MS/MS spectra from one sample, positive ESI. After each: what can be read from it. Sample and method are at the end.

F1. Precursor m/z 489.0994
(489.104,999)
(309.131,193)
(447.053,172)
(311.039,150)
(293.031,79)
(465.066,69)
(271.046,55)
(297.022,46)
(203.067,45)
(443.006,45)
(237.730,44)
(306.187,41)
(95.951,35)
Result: No confident match or formula. Retention 1.1 min.

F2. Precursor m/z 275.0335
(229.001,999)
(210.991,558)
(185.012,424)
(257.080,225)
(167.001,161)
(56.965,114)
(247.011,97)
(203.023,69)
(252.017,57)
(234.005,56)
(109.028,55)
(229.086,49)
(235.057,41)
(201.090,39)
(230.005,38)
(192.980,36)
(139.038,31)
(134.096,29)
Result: Not annotated. Retention 0.6 min.

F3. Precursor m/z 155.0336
(109.028,999) C6H5O2+ (CH2O2 lost)
(81.033,504) C5H5O+ (C2H2O3 lost)
(155.034,121) C7H7O4+ precursor
(137.023,117) C7H5O3+ (H2O lost)
(127.039,106) C6H7O3+ (CO lost)
(53.039,83) C4H5+ (C3H2O4 lost)
(71.013,56) C3H3O2+ (C4H4O2 lost)
(110.031,47)
Result: Composition C7H7O4+; not identified further. Retention 0.8 min.

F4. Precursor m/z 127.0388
(81.033,999) C5H5O+ (CH2O2 lost)
(109.028,840) C6H5O2+ (H2O lost)
(127.039,681) C6H7O3+ precursor
(53.039,105) C4H5+ (C2H2O3 lost)
(110.032,45)
(82.037,45)
(81.070,36)
(85.028,31)
(99.044,29)
Result: Composition C6H7O3+; not identified further. Retention 1.0 min.

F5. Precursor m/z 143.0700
(97.065,999) C6H9O+ (CH2O2 lost)
(79.054,788) C6H7+ (CH2O2 + H2O lost)
(125.059,695) C7H9O2+ (H2O lost)
(83.013,533) C4H3O2+ (C3H8O lost)
(143.070,530) C7H11O3+ precursor
(100.021,420)
(81.070,390) C6H9+ (CH2O3 lost)
(97.028,356) C5H5O2+ (C2H6O lost)
(69.070,309) C5H9+ (C2H2O3 lost)
(71.049,246) C4H7O+ (C3H4O2 lost)
(83.049,182) C5H7O+ (C2H4O2 lost)
(113.059,173) C6H9O2+ (CH2O lost)
(107.049,168) C7H7O+ (2 H2O lost)
(73.011,114)
(55.018,97) C3H3O+ (C4H8O2 lost)
(125.023,94)
(120.023,91)
(69.034,86) C4H5O+ (C3H6O2 lost)
Result: Composition C7H11O3+; not identified further. Retention 0.8 min.

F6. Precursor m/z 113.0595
(71.049,999) C4H7O+ (C2H2O lost)
(113.059,463) C6H9O2+ precursor
(67.054,332) C5H7+ (CH2O2 lost)
(69.033,189) C4H5O+ (C2H4O lost)
(95.049,159) C6H7O+ (H2O lost)
(85.065,74) C5H9O+ (CO lost)
(72.937,51)
(57.070,36)
(96.081,36)
(70.029,32)
(90.947,32)
(65.039,29)
(79.054,29)
(68.049,26)
(72.052,26)
(69.070,23)
(55.018,22)
(57.034,22)
Result: Composition C6H9O2+; not identified further. Retention 0.5 min.

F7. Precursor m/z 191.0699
(163.075,999) C10H11O2+ (CO lost)
(191.070,869) C11H11O3+ precursor
(121.064,537) C8H9O+ (C3H2O2 lost)
(176.046,71)
(164.078,70)
(135.080,69) C9H11O+ (C2O2 lost)
(122.068,25)
(91.054,24)
(145.064,21)
Result: Composition C11H11O3+; not identified further. Retention 1.1 min.

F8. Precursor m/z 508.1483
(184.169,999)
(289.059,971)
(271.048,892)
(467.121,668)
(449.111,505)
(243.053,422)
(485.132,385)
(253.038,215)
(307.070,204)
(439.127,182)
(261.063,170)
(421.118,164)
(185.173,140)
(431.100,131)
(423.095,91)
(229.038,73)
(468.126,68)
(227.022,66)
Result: No confident match or formula. Retention 1.0 min.

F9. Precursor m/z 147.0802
(147.080,999) C10H11O+ precursor
(91.054,343) C7H7+ (C3H4O lost)
(119.085,122) C9H11+ (CO lost)
(118.065,98)
(119.049,53) C8H7O+ (C2H4 lost)
(105.070,39) C8H9+ (C2H2O lost)
(117.070,39) C9H9+ (CH2O lost)
(103.054,37) C8H7+ (C2H4O lost)
(56.965,33)
(129.069,32) C10H9+ (H2O lost)
(119.068,31)
(107.049,27) C7H7O+ (C3H4 lost)
(132.057,25)
(135.080,23)
(124.015,21)
(120.044,15)
(130.028,15)
(92.057,14)
Result: Composition C10H11O+; not identified further. Retention 0.9 min.

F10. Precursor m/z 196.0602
(81.033,999) C5H5O+ (C4H5NO3 lost)
(109.028,943) C6H5O2+ (C3H5NO2 lost)
(155.034,758) C7H7O4+ (C2H3N lost)
(155.070,275)
(178.086,258)
(127.039,244) C6H7O3+ (C3H3NO lost)
(154.049,139) C7H8NO3+ (C2H2O lost)
(137.059,136) C8H9O2+ (CHNO2 lost)
(137.023,134) C7H5O3+ (C2H5NO lost)
(71.013,133) C3H3O2+ (C6H7NO2 lost)
(113.963,88)
(151.075,87)
(179.070,84)
(150.091,76)
(81.070,68) C6H9+ (C3HNO4 lost)
(131.974,63)
(136.039,58) C7H6NO2+ (C2H4O2 lost)
(110.060,54) C6H8NO+ (C3H2O3 lost)
Result: Composition C9H10NO4+; not identified further. Retention 0.9 min.

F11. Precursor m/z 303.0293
(273.019,999) C11H11Cl2N2O2+ (CH2O lost)
(113.059,638) C6H9O2+ (C6H4Cl2N2O lost)
(285.019,526) C12H11Cl2N2O2+ (H2O lost)
(158.060,236) C10H8NO+ (C2H5Cl2NO2 lost)
(163.086,211) C9H11N2O+ (C3H2Cl2O2 lost)
(146.060,203) C9H8NO+ (C3H5Cl2NO2 lost)
(118.065,198) C8H8N+ (C4H5Cl2NO3 lost)
(219.032,189) C11H8ClN2O+ (CH5ClO2 lost)
(255.008,179) C11H9Cl2N2O+ (CH4O2 lost)
(176.070,161) C10H10NO2+ (C2H3Cl2NO lost)
(130.065,154) C9H8N+ (C3H5Cl2NO3 lost)
(175.086,148) C10H11N2O+ (C2H2Cl2O2 lost)
(206.036,147) C11H9ClNO+ (CH4ClNO2 lost)
(162.078,110) C9H10N2O+•
(274.022,85)
(173.071,79) C10H9N2O+ (C2H4Cl2O2 lost)
(185.071,58) C11H9N2O+ (CH4Cl2O2 lost)
(143.073,55)
Result: Ion C12H13Cl2N2O3+, likely [M+H]+ of C12H12Cl2N2O3; structure open. Retention 1.0 min.

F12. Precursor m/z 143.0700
(97.065,999) C6H9O+ (CH2O2 lost)
(79.054,818) C6H7+ (CH2O2 + H2O lost)
(125.059,717) C7H9O2+ (H2O lost)
(143.070,564) C7H11O3+ precursor
(83.013,519) C4H3O2+ (C3H8O lost)
(81.070,427) C6H9+ (CH2O3 lost)
(97.028,344) C5H5O2+ (C2H6O lost)
(69.070,305) C5H9+ (C2H2O3 lost)
(71.049,252) C4H7O+ (C3H4O2 lost)
(113.059,192) C6H9O2+ (CH2O lost)
(83.049,179) C5H7O+ (C2H4O2 lost)
(107.049,160) C7H7O+ (2 H2O lost)
(55.018,77) C3H3O+ (C4H8O2 lost)
(95.049,67) C6H7O+ (CH4O2 lost)
(67.054,60) C5H7+ (C2H4O3 lost)
(81.033,52) C5H5O+ (C2H6O2 lost)
(69.033,52) C4H5O+ (C3H6O2 lost)
(98.068,52)
Result: Ion C7H11O3+, likely [M+H]+ of C7H10O3; structure open. Retention 0.6 min.

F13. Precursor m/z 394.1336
(127.039,999) C6H7O3+
(81.033,874) C5H5O+
(155.033,813) C7H7O4+
(198.997,599)
(109.028,227) C6H5O2+
(137.023,173) C7H5O3+
(327.070,154) C14H15O9+ (CH9NO2 lost)
(309.060,150) C14H13O8+ (CH11NO3 lost)
(201.039,137) C8H9O6+ (C7H15NO5 lost)
(173.044,119) C7H9O5+
(171.065,92) C8H11O4+
(141.055,92) C7H9O3+
(157.049,89) C7H9O4+
(153.018,87) C7H5O4+
(139.038,84) C7H7O3+
(95.012,73) C5H3O2+
(215.054,69) C9H11O6+ (C6H13NO5 lost)
(85.028,64) C4H5O2+
Result: Composition C15H24NO11+; not identified further. Retention 0.6 min.

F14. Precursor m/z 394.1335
(127.039,999) C6H7O3+
(81.033,771) C5H5O+
(155.034,571) C7H7O4+
(109.028,142) C6H5O2+
(201.039,136) C8H9O6+ (C7H15NO5 lost)
(137.023,110) C7H5O3+
(341.086,104) C15H17O9+ (2 H2O + NH3 lost)
(173.045,90) C7H9O5+
(141.054,84) C7H9O3+
(327.071,80) C14H15O9+ (CH9NO2 lost)
(215.054,71) C9H11O6+ (C6H13NO5 lost)
(169.049,68) C8H9O4+
(233.066,47) C9H13O7+ (C6H11NO4 lost)
(95.013,45) C5H3O2+
(149.023,45) C8H5O3+
(128.042,41)
(155.070,39)
(150.027,34)
Result: Composition C15H24NO11+; not identified further. Retention 0.9 min.

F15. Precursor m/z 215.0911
(155.070,999) C8H11O3+ (C2H4O2 lost)
(155.034,424) C7H7O4+ (C3H8O lost)
(215.091,254) C10H15O5+ precursor
(197.080,184) C10H13O4+ (H2O lost)
(109.028,166) C6H5O2+ (C4H10O3 lost)
(137.023,128) C7H5O3+ (C3H10O2 lost)
(137.059,112) C8H9O2+ (C2H6O3 lost)
(179.070,105) C10H11O3+ (2 H2O lost)
(151.075,104) C9H11O2+ (CH2O2 + H2O lost)
(173.044,45) C7H9O5+ (C3H6 lost)
(156.073,43)
(123.080,32)
(172.096,29)
(95.049,29)
(127.039,28)
(111.080,27)
Result: Composition C10H15O5+; not identified further. Retention 1.0 min.

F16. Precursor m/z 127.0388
(81.033,999) C5H5O+ (CH2O2 lost)
(109.028,858) C6H5O2+ (H2O lost)
(127.039,628) C6H7O3+ precursor
(53.039,101) C4H5+ (C2H2O3 lost)
(110.032,45)
(82.037,42)
(85.028,34)
(81.070,27)
(99.044,23)
Result: Composition C6H7O3+; not identified further. Retention 0.8 min.

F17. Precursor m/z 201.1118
(201.112,999) C10H17O4+ precursor
(79.054,990) C6H7+ (C4H10O4 lost)
(165.091,990) C10H13O2+ (2 H2O lost)
(183.101,912) C10H15O3+ (H2O lost)
(121.101,763) C9H13+ (CH4O4 lost)
(93.070,597) C7H9+ (C3H8O4 lost)
(147.080,495) C10H11O+ (3 H2O lost)
(123.044,375) C7H7O2+ (C3H10O2 lost)
(119.085,364) C9H11+ (CH6O4 lost)
(137.096,310) C9H13O+ (CH2O2 + H2O lost)
(115.039,218) C5H7O3+ (C5H10O lost)
(121.065,176) C8H9O+ (C2H8O3 lost)
(97.028,171) C5H5O2+ (C5H12O2 lost)
(141.054,141) C7H9O3+ (C3H8O lost)
(95.085,112) C7H11+ (C3H6O4 lost)
(155.070,107) C8H11O3+ (C2H6O lost)
(91.054,105) C7H7+ (C3H10O4 lost)
(109.101,100) C8H13+ (C2H4O4 lost)
Result: Composition C10H17O4+; not identified further. Retention 0.8 min.

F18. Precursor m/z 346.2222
(346.222,999) C17H32NO6+ precursor
(102.091,843) C5H12NO+
(246.133,440) C11H20NO5+ (C6H12O lost)
(123.116,178) C9H15+
(206.102,93) C8H16NO5+ (C9H16O lost)
(189.076,75) C8H13O5+ (C9H19NO lost)
(81.070,74) C6H9+
(145.049,72) C6H9O4+
(123.044,69) C7H7O2+
(109.101,69) C8H13+
(95.049,60) C6H7O+
(305.063,49)
(229.002,48)
(84.081,44) C5H10N+
(185.012,42)
(62.060,40) C2H8NO+
(184.169,36) C11H22NO+ (C6H10O5 lost)
(285.098,34)
Result: Ion C17H32NO6+, likely [M+H]+ of C17H31NO6; structure open. Retention 0.6 min.
Possible structures for C17H31NO6 [M+H]+ (probability): CC1(C)CC(O)CC(C)(C)N1CCOC(=O)CCC(=O)OCCO (in silico), p=16%; COC(=O)CC(OCCN1C(C)(C)CC(O)CC1(C)C)C(=O)OC, p=3%; none of these, p=81%

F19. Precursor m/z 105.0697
(105.070,999) C8H9+ precursor
(79.054,187) C6H7+ (C2H2 lost)
(103.054,136)
(95.049,67)
(65.039,28) C5H5+ (C3H4 lost)
(53.039,28) C4H5+ (C4H4 lost)
(58.065,16)
(77.038,6)
(80.057,6)
Result: Composition C8H9+; not identified further. Retention 0.8 min.

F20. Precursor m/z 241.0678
(241.068,999) C9H14NaO6+ precursor
(209.042,870) C8H10NaO5+ (CH4O lost)
(199.116,260)
(223.093,171)
(199.096,85)
(198.112,65)
(157.050,57) C7H9O4+ (C2H5NaO2 lost)
(95.085,57) C7H11+ (C2H3NaO6 lost)
(57.070,55) C4H9+ (C5H5NaO6 lost)
(69.070,52) C5H9+ (C4H5NaO6 lost)
(223.058,51)
(81.070,50) C6H9+ (C3H5NaO6 lost)
(181.085,49)
(222.081,48)
(200.118,46)
(121.101,46)
(153.091,39)
(109.101,39)
Result: Ion C9H14NaO6+, likely [M+Na]+ of C9H14O6; structure open. Retention 0.8 min.

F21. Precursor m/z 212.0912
(57.070,999) C4H9+ (C6H5NO4 lost)
(212.091,207) C10H14NO4+ precursor
(170.081,192) C8H12NO3+ (C2H2O lost)
(194.081,153) C10H12NO3+ (H2O lost)
(85.065,151) C5H9O+ (C5H5NO3 lost)
(151.072,139)
(128.034,136) C5H6NO3+ (C5H8O lost)
(70.065,81) C4H8N+ (C6H6O4 lost)
(163.072,44)
(156.065,39)
(170.027,37)
(81.033,33)
(81.070,31)
(95.085,26)
(152.070,25)
(129.018,23)
(195.098,23)
(155.068,23)
Result: Composition C10H14NO4+; not identified further. Retention 0.7 min.

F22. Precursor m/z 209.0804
(191.070,999) C11H11O3+ (H2O lost)
(121.065,265) C8H9O+ (C3H4O3 lost)
(163.075,198) C10H11O2+ (CH2O2 lost)
(176.046,166) C10H8O3+•
(147.080,94)
(192.073,63)
(173.059,63) C11H9O2+ (2 H2O lost)
(91.054,60) C7H7+ (C4H6O4 lost)
(145.065,40) C10H9O+ (CH2O2 + H2O lost)
(209.080,36) C11H13O4+ precursor
(135.080,28) C9H11O+ (C2H2O3 lost)
Result: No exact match. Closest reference: 1-[4-hydroxy-3-(2-hydroxyethyl)phenyl]ethanone, CC(=O)c1ccc(O)c(CCO)c1 ([M+H]+ 181.0859), shifted by +27.9949 (+CO). So [M+H]+ of C11H12O4. The scaffold is a hypothesis. Retention 1.1 min.

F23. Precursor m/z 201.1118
(201.112,999) C10H17O4+ precursor
(79.054,830) C6H7+ (C4H10O4 lost)
(165.091,802) C10H13O2+ (2 H2O lost)
(183.101,648) C10H15O3+ (H2O lost)
(121.101,596) C9H13+ (CH4O4 lost)
(93.070,479) C7H9+ (C3H8O4 lost)
(147.080,363) C10H11O+ (3 H2O lost)
(119.085,337) C9H11+ (CH6O4 lost)
(137.096,284) C9H13O+ (CH2O2 + H2O lost)
(123.044,255) C7H7O2+ (C3H10O2 lost)
(121.065,176) C8H9O+ (C2H8O3 lost)
(115.039,124) C5H7O3+ (C5H10O lost)
(95.085,107) C7H11+ (C3H6O4 lost)
(97.028,96) C5H5O2+ (C5H12O2 lost)
(59.049,96) C3H7O+ (C7H10O3 lost)
(109.101,85) C8H13+ (C2H4O4 lost)
(91.054,83) C7H7+ (C3H10O4 lost)
(69.070,68) C5H9+ (C5H8O4 lost)
Result: Composition C10H17O4+; not identified further. Retention 0.6 min.

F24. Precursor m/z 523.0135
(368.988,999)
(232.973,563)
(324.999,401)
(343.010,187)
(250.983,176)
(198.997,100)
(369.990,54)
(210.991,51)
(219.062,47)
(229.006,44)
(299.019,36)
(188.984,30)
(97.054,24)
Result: No annotation. Retention 0.5 min.

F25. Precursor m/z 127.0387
(81.033,999) C5H5O+ (CH2O2 lost)
(109.028,900) C6H5O2+ (H2O lost)
(127.039,465) C6H7O3+ precursor
(53.039,96) C4H5+ (C2H2O3 lost)
(81.070,80)
(110.031,44)
(109.065,44)
(82.037,41)
(85.028,40) C4H5O2+ (C2H2O lost)
(85.065,22)
Result: Composition C6H7O3+; not identified further. Class: Phenols. Retention 0.6 min.

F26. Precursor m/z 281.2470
(69.070,999) C5H9+
(97.101,937) C7H13+ (C11H20O2 lost)
(83.085,906) C6H11+ (C12H22O2 lost)
(245.226,764) C18H29+ (2 H2O lost)
(95.085,657) C7H11+ (C11H22O2 lost)
(81.070,605) C6H9+
(209.042,590)
(263.236,537) C18H31O+ (H2O lost)
(109.101,494) C8H13+ (C10H20O2 lost)
(111.117,486) C8H15+ (C10H18O2 lost)
(241.067,403)
(57.070,358) C4H9+
(147.117,343) C11H15+ (C7H18O2 lost)
(133.101,338) C10H13+ (C8H20O2 lost)
(121.101,305) C9H13+ (C9H20O2 lost)
(67.054,298) C5H7+
(55.054,285) C4H7+
(123.117,280) C9H15+ (C9H18O2 lost)
Result: Composition C18H33O2+; not identified further. Class: Fatty Acyls. Retention 0.9 min.

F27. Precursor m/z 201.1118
(165.091,999) C10H13O2+ (2 H2O lost)
(201.112,793) C10H17O4+ precursor
(183.101,747) C10H15O3+ (H2O lost)
(79.054,671) C6H7+ (C4H10O4 lost)
(121.101,437) C9H13+ (CH4O4 lost)
(93.070,418) C7H9+ (C3H8O4 lost)
(147.080,360) C10H11O+ (3 H2O lost)
(123.044,315) C7H7O2+ (C3H10O2 lost)
(137.096,313) C9H13O+ (CH2O2 + H2O lost)
(119.085,305) C9H11+ (CH6O4 lost)
(109.101,178) C8H13+ (C2H4O4 lost)
(95.049,127) C6H7O+ (C4H10O3 lost)
(67.054,125) C5H7+ (C5H10O4 lost)
(121.065,118) C8H9O+ (C2H8O3 lost)
(95.085,117) C7H11+ (C3H6O4 lost)
(105.033,114) C7H5O+ (C3H12O3 lost)
(141.054,85) C7H9O3+ (C3H8O lost)
(97.065,81) C6H9O+ (C4H8O3 lost)
Result: Composition C10H17O4+; not identified further. Retention 1.0 min.

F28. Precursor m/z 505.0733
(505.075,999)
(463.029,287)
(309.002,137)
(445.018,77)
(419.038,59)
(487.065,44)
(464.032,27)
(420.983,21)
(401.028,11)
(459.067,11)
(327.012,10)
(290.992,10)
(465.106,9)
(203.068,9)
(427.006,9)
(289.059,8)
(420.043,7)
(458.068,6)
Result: Unknown. Retention 1.1 min.

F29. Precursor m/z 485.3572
(184.169,999) C11H22NO+
(485.357,808) C26H49N2O6+ precursor
(102.091,804) C5H12NO+
(303.074,164)
(385.269,132) C20H37N2O5+ (C6H12O lost)
(84.081,124) C5H10N+
(302.196,90) C15H28NO5+ (C11H21NO lost)
(109.028,79) C6H5O2+
(185.173,73)
(285.065,66)
(202.107,64) C9H16NO4+
(128.107,64) C7H14NO+
(123.116,53) C9H15+
(345.237,35)
(386.269,33)
(162.076,21)
Result: Ion C26H49N2O6+, likely [M+H]+ of C26H48N2O6; structure open. Retention 0.8 min.
Possible structures for C26H48N2O6 [M+H]+ (probability): CC1(C)CC(OC(=O)CCC(=O)OC2CC(C)(C)N(CCO)C(C)(C)C2)CC(C)(C)N1CCO, p=31%; CC1(C)CC(O)CC(C)(C)N1CCOC(=O)CCC(=O)OCCN1C(C)(C)CC(O)CC1(C)C (in silico), p=5%; CCON1C(C)(C)CC(OC(=O)CCC(=O)OC2CC(C)(C)N(OCC)C(C)(C)C2)CC1(C)C, p=4%; CC(O)N1C(C)(C)CC(OC(=O)CCC(=O)OC2CC(C)(C)N(C(C)O)C(C)(C)C2)CC1(C)C, p=3%; none of these, p=57%

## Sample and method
Organism: Alternaria
Mass spectrometer: Q Exactive
Method: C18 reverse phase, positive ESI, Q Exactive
Time: 3 weeks
Extract: ethyl acetate
Material: fungal culture extract
Title: Chemical and Genetic Fungal Diversity
Keywords: LCMS, ALTERNARIA
